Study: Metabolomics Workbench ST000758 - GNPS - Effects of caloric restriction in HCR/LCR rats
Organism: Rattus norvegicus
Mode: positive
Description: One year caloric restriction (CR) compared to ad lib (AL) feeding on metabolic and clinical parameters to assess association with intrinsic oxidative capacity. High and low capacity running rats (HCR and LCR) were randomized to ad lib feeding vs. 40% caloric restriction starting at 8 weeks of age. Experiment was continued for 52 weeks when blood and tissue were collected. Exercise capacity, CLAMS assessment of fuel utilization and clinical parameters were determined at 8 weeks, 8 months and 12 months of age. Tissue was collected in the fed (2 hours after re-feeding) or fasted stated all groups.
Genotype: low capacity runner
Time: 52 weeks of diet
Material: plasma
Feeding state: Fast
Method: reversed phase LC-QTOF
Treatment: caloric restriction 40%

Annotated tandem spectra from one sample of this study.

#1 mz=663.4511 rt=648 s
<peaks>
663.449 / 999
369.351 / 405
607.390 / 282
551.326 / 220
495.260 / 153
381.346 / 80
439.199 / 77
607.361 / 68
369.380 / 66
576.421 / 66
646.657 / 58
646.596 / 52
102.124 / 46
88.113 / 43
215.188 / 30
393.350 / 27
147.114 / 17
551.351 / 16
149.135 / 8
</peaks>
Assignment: Ion C42H64O4P+, likely [M+H]+ of C42H63O4P; structure open.
Chance of each structure for C42H63O4P [M+H]+: Tris(2,4-di-tert-butylphenyl)phosphate, CC(C)(C)c1ccc(OP(=O)(Oc2ccc(C(C)(C)C)cc2C(C)(C)C)Oc2ccc(C(C)(C)C)cc2C(C)(C)C)c(C(C)(C)C)c1: 44% | none of these: 56%
Peak formulas, by exact mass: 663.449 C42H64O4P+ (precursor) | 607.390 C38H56O4P+ (C4H8 lost) | 551.326 C34H48O4P+ | 369.351 C27H45+

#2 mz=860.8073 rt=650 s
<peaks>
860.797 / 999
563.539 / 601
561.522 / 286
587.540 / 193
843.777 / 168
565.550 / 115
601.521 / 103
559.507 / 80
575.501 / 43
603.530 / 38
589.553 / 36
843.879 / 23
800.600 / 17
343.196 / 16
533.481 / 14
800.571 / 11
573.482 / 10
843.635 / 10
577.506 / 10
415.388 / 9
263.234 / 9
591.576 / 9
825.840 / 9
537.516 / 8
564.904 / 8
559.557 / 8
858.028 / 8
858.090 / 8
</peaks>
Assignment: Ion C55H106NO5+, likely [M+NH4]+ of C55H102O5; structure open.
Peak formulas, by exact mass: 843.777 C55H103O5+ (NH3 lost) | 589.553 C39H73O3+ | 587.540 C39H71O3+ | 575.501 C37H67O4+ | 563.539 C37H71O3+ | 561.522 C37H69O3+ | 559.507 C37H67O3+

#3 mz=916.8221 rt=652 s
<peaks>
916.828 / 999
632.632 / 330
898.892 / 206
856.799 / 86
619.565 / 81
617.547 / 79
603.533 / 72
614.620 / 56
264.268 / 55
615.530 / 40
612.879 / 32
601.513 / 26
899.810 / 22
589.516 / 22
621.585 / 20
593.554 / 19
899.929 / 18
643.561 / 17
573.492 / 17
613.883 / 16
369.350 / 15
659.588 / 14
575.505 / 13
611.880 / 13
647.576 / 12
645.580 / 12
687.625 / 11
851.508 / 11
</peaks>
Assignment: The ion is C58H110NO6+. Class: Glycerolipids.
Peak formulas, by exact mass: 916.828 C58H110NO6+ (precursor) | 899.810 C58H107O6+ (NH3 lost) | 632.632 C42H82NO2+ | 621.585 C40H77O4+ | 619.565 C40H75O4+ | 617.547 C40H73O4+ | 614.620 C42H80NO+ | 603.533 C39H71O4+ | 593.554 C38H73O4+ | 589.516 C38H69O4+ | 575.505 C37H67O4+ | 573.492 C37H65O4+ | 369.350 C27H45+ | 264.268 C18H34N+

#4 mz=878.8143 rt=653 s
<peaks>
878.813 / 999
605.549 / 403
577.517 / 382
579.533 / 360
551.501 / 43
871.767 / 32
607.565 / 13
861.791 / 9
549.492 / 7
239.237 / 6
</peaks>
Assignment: Level 3: TG 52:1 | C55H104O6 | [M+NH4]+. Only the total of carbons and double bonds is known.
Peak formulas, by exact mass: 878.813 C55H108NO6+ (precursor) | 605.549 C39H73O4+ | 579.533 C37H71O4+ | 577.517 C37H69O4+ | 551.501 C35H67O4+

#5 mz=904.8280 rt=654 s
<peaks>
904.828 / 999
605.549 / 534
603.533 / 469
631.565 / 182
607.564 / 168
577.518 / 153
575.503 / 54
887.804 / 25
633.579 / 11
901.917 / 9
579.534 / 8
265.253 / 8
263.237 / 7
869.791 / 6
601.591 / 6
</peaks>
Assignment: triacylglycerol; TG 54:2; C57H106O6; [M+NH4]+.
Peak formulas, by exact mass: 904.828 C57H110NO6+ (precursor) | 887.804 C57H107O6+ (NH3 lost) | 631.565 C41H75O4+ | 607.564 C39H75O4+ | 605.549 C39H73O4+ | 603.533 C39H71O4+ | 577.518 C37H69O4+ | 575.503 C37H67O4+

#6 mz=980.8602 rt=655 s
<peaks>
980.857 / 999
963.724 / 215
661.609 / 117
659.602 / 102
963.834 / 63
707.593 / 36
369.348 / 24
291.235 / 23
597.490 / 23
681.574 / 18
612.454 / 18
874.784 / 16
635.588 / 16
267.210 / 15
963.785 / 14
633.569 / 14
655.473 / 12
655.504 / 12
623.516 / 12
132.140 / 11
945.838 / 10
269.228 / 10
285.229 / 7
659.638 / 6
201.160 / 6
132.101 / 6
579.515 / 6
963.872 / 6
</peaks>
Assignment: [M+NH4]+ of TG 60:6, C63H110O6 (rule-based lipid annotation).
Peak formulas, by exact mass: 980.857 C63H114NO6+ (precursor) | 963.834 C63H111O6+ (NH3 lost) | 874.784 C55H104NO6+ | 707.593 C47H79O4+ | 659.602 C43H79O4+ | 597.490 C39H65O4+ | 269.228 C20H29+ | 267.210 C20H27+ | 132.140 C7H18NO+

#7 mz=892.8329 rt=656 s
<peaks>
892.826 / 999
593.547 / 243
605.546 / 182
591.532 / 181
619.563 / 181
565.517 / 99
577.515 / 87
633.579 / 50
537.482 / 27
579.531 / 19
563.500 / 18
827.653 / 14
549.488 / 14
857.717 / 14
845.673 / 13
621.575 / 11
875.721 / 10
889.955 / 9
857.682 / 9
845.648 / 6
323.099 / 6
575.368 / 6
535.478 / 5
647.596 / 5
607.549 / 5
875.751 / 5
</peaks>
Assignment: [M+NH4]+ of TG 53:1, C56H106O6 (rule-based lipid annotation).
Peak formulas, by exact mass: 892.826 C56H110NO6+ (precursor) | 633.579 C41H77O4+ | 619.563 C40H75O4+ | 593.547 C38H73O4+ | 591.532 C38H71O4+ | 565.517 C36H69O4+ | 563.500 C36H67O4+ | 549.488 C35H65O4+

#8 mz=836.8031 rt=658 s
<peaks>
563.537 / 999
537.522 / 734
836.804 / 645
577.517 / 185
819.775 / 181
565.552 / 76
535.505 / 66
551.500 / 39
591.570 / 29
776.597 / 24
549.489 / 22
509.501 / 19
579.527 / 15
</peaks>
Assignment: Ion formula probably C53H106NO5+.
Peak formulas, by exact mass: 836.804 C53H106NO5+ (precursor) | 563.537 C37H71O3+ | 537.522 C35H69O3+
